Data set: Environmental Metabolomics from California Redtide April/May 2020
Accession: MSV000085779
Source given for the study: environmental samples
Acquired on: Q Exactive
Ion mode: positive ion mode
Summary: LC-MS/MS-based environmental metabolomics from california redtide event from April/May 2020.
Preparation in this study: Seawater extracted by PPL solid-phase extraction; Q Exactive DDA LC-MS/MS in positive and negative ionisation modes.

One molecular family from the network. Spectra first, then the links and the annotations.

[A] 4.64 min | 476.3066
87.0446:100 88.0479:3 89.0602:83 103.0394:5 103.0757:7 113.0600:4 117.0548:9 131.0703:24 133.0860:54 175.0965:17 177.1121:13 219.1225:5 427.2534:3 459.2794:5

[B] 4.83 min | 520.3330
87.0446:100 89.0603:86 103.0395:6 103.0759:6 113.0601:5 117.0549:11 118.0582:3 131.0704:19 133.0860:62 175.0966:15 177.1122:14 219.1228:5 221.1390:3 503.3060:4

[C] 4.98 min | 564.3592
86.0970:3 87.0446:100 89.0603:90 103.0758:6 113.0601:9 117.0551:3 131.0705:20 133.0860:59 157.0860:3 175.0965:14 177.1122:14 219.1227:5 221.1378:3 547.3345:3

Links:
B = A +C2H4O (44.0264)
C = B +C2H4O (44.0262)

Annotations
B: Tentative: undecaethylene glycol (C22H46O12, [M+NH4]+), OCCOCCOCCOCCOCCOCCOCCOCCOCCOCCOCCO, or a close isomer.
A: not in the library; C20H42O11 as [M+NH4]+, related to B by -C2H4O.
C: Peaks explained: 89.0603 C4H9O2+, 87.0446 C4H7O2+. Level 3: C24H50O13 | [M+NH4]+ | dodecaethylene glycol or isomer | OCCOCCOCCOCCOCCOCCOCCOCCOCCOCCOCCOCCO
